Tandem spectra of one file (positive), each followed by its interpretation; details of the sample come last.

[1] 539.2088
[81.0358, 98]
[84.0456, 176] = C4H6NO+
[96.0455, 74] = C5H6NO+
[108.0461, 188]
[112.0534, 110]
[126.0560, 684] = C6H8NO2+
[132.0119, 85]
[132.1010, 80] = C6H14NO2+
[136.0657, 228]
[137.9235, 83]
[138.0567, 320]
[145.0710, 79]
[155.0411, 93]
[155.0794, 182]
[161.0863, 80]
[168.0671, 999]
[169.0714, 88]
[186.0759, 139] = C8H12NO4+
[187.0860, 98] = C11H11N2O+
[210.0726, 164]
[214.1243, 80] = C14H16NO+
[216.0882, 129] = C9H14NO5+
[228.0852, 142] = C10H14NO5+
[238.1187, 79]
[252.0875, 80] = C12H14NO5+
[258.1011, 127]
[318.1177, 484] = C13H20NO8+
[319.1205, 167]
ID: Ion C21H35N2O14+, likely [M+H]+ of C21H34N2O14; structure open. Likely class: Organooxygen compounds. Confidence 0.93. Retention time: 46 s.
Structure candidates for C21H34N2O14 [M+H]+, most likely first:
- (DAG)(NAM)-None, CC(=O)NC1C(OC2C(CO)OC(O)C(NC(C)=O)C2OC(C)C(=O)O)OC(COC(C)=O)C(O)C1O, p=12%
- CC(=O)NC1C(O)OC(CO)C(OC2OC(COC(C)=O)C(O)C(OC(C)C(=O)O)C2NC(C)=O)C1O (in silico), p=8%
- (NAG)(DAM)-None, CC(=O)NC1C(OC2C(COC(C)=O)OC(O)C(NC(C)=O)C2OC(C)C(=O)O)OC(CO)C(O)C1O, p=5%
- none of these, p=75%

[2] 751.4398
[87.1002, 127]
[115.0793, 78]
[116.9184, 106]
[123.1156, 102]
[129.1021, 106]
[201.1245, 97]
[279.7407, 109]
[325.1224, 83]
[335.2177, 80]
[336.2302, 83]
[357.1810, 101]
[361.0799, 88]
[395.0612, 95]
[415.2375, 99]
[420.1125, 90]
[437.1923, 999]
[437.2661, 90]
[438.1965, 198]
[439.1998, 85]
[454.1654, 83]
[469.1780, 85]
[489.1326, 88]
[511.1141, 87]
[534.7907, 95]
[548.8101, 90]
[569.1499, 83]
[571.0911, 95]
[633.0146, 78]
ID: No confident match or formula. Retention time: 369 s.

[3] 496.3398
[98.9862, 36]
[101.0577, 38]
[125.0005, 171] = C2H6O4P+
[136.8819, 44]
[143.0977, 47]
[155.8068, 50]
[181.0237, 26]
[184.0736, 999] = C5H15NO4P+
[185.0744, 106]
[186.0836, 46]
[198.0777, 39]
[202.1099, 37]
[301.1860, 24]
[306.7658, 30]
[306.9294, 39]
[311.1052, 30]
[314.9915, 33]
[315.2880, 24]
[331.2267, 27]
[341.0006, 27]
[371.1597, 27]
[384.1466, 25]
[387.1525, 28]
[406.2103, 38]
[437.1920, 33]
[479.3649, 28]
[493.2210, 31]
[494.3164, 30]
ID: Composition C24H51NO7P+; not identified further. Confidence 0.99. Retention time: 398 s.

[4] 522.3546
[86.0958, 120] = C5H12N+
[98.9841, 137] = H4O4P+
[99.0771, 149]
[104.1057, 120] = C5H14NO+
[125.0109, 116]
[146.9781, 81]
[166.0667, 95]
[184.0742, 999]
[185.0804, 137]
[188.9311, 118]
[189.9295, 89]
[246.0513, 114] = C9H13NO5P+
[251.1632, 91] = C15H23O3+
[265.2547, 135] = C18H33O+
[279.0630, 124]
[295.2333, 87]
[299.1536, 97]
[317.2209, 114]
[322.2650, 75]
[339.2881, 75] = C21H39O3+
[400.1786, 124]
[405.8292, 77]
[432.1519, 89]
[435.1530, 141]
[459.2463, 131]
[461.3275, 93]
[497.0907, 118]
[500.8027, 102]
ID: Composition C26H53NO7P+; not identified further. Confidence 0.96. Retention time: 410 s.

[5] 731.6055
[73.0320, 117]
[97.0692, 103]
[131.0062, 74]
[138.0588, 120]
[183.2071, 89]
[184.0748, 999]
[185.0750, 117]
[198.8589, 81]
[203.1000, 120]
[249.1261, 78]
[264.9506, 90]
[273.2132, 103]
[277.2166, 108] = C18H29O2+
[313.2826, 94] = C18H37N2O2+
[322.8578, 115]
[340.3033, 74]
[354.1822, 80] = C18H29NO4P+
[361.1709, 76]
[378.3361, 92] = C24H44NO2+
[383.2352, 106]
[404.9489, 74]
[436.2404, 94]
[436.2985, 87]
[521.4705, 74]
[567.2408, 85]
[591.5236, 90]
[593.3124, 80]
[634.5615, 90]
ID: Fragments are those of a sphingomyelin. Mass fits SM 36:1;O2, C41H83N2O6P, as [M+H]+. Retention time: 501 s.

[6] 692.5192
[81.0677, 111]
[85.1026, 118] = C6H13+
[95.0880, 297]
[97.0964, 108]
[123.1163, 106] = C9H15+
[124.0170, 118]
[202.1150, 146]
[222.2301, 111]
[240.2393, 87]
[282.2841, 233]
[283.2791, 98]
[313.2609, 120]
[313.2855, 186]
[316.3010, 106] = C22H38N+
[321.2306, 113]
[361.2722, 104] = C23H37O3+
[370.1484, 102]
[525.9002, 89]
[539.5817, 93]
[546.4326, 137]
[551.5015, 999] = C35H67O4+
[552.0042, 93]
[552.5104, 177]
[553.8599, 100]
[596.3510, 89]
[678.5775, 97]
[678.6655, 87]
[690.4587, 91]
ID: Fragments are those of a phosphatidylethanolamine. Mass fits PE 32:0, C37H74NO8P, as [M+H]+. Retention time: 566 s.

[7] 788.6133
[87.0428, 76] = C4H7O2+
[117.0926, 57]
[147.0817, 80] = C10H11O+
[182.9919, 69]
[184.0742, 999]
[208.1107, 78]
[234.1018, 55]
[247.1189, 66]
[261.1687, 78] = C13H25O5+
[311.1294, 66]
[359.8649, 59]
[406.4142, 60]
[451.3951, 62]
[471.5710, 59]
[528.2513, 74]
[531.1473, 60]
[605.5671, 109]
[647.6272, 71]
[663.4604, 70]
[666.5875, 59]
[689.6621, 121]
[690.6372, 60] = C44H84NO4+ (loss of H3PO4)
[727.4989, 70]
[730.9935, 60]
[746.0271, 62]
[784.3726, 58]
[786.9802, 78]
[788.6132, 72] = C44H87NO8P+ (precursor)
ID: PC 36:1, C44H86NO8P, [M+H]+; phosphatidylcholine by its class-specific fragments. Retention time: 608 s.

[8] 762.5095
[87.0428, 143] = C4H7O2+
[101.0976, 203]
[102.0934, 148]
[117.0947, 135]
[157.1208, 166]
[177.1212, 229]
[184.0743, 999]
[204.1580, 200] = C10H22NO3+
[206.1411, 393]
[215.1625, 172] = C12H23O3+
[235.1645, 127]
[245.1386, 180] = C12H21O5+
[258.1322, 148] = C12H20NO5+
[264.1778, 166]
[265.1771, 156]
[273.1802, 169]
[273.2163, 133]
[368.9757, 138]
[429.2991, 161]
[579.5306, 130]
[618.5051, 133]
[663.6242, 166]
[722.9967, 130]
[741.0890, 130]
[759.0051, 169]
[760.5283, 156]
[760.5906, 281]
[762.5081, 297] = C43H73NO8P+ (precursor)
ID: Precursor ion composition C43H73NO8P+; no structure assigned. Retention time: 661 s.

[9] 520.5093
[82.0642, 77] = C5H8N+
[83.8821, 50]
[90.9752, 71]
[95.0857, 50] = C7H11+
[96.0807, 57] = C6H10N+
[98.0725, 70]
[121.1145, 53]
[137.1377, 56]
[209.2047, 80]
[233.1204, 65]
[235.1187, 58]
[237.0062, 56]
[252.2705, 98] = C17H34N+
[256.2616, 99] = C16H34NO+
[264.2690, 999] = C18H34N+
[265.1414, 55]
[265.2762, 134]
[266.2775, 89]
[277.2131, 55]
[282.2783, 226] = C18H36NO+
[282.6909, 59]
[283.2809, 64]
[308.9312, 68]
[460.0603, 55]
[480.4050, 68]
[488.2794, 59]
[517.3159, 52]
[517.3677, 52]
ID: ceramide; Cer 18:1;O2/16:0; C34H67NO3; [M+H-H2O]+. Double-bond positions are not determined. Retention time: 756 s.

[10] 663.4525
[175.1371, 42]
[203.1252, 46]
[233.1792, 36]
[307.1096, 38]
[328.0859, 40]
[356.2196, 37]
[363.1691, 38]
[383.1411, 110] = C22H24O4P+
[416.1734, 37]
[417.2508, 38]
[439.2021, 432] = C26H32O4P+
[440.2073, 157]
[440.2570, 41]
[441.1998, 44]
[495.1914, 36]
[495.2661, 999] = C30H40O4P+
[496.2720, 442]
[497.2718, 53]
[537.3885, 43]
[538.3907, 33]
[551.3276, 968] = C34H48O4P+
[552.3293, 385]
[552.4202, 50]
[553.3325, 73]
[607.3898, 384] = C38H56O4P+ (loss of C4H8)
[608.3877, 179]
[609.3891, 47]
[663.4473, 121] = C42H64O4P+ (precursor)
ID: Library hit: Tris(2,4-di-tert-butylphenyl)phosphate; C42H63O4P; [M+H]+; CC(C)(C)c1ccc(OP(=O)(Oc2ccc(C(C)(C)C)cc2C(C)(C)C)Oc2ccc(C(C)(C)C)cc2C(C)(C)C)c(C(C)(C)C)c1. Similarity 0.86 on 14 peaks. Retention time: 771 s.

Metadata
Organism listed for the study: Homo sapiens
Mass spectrometer: maXis
Preparation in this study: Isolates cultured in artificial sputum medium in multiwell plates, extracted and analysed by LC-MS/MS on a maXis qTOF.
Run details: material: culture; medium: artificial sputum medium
Title: CF Strains ASM Media
Keywords: Cystic Fibrosis, isolates, pathogen
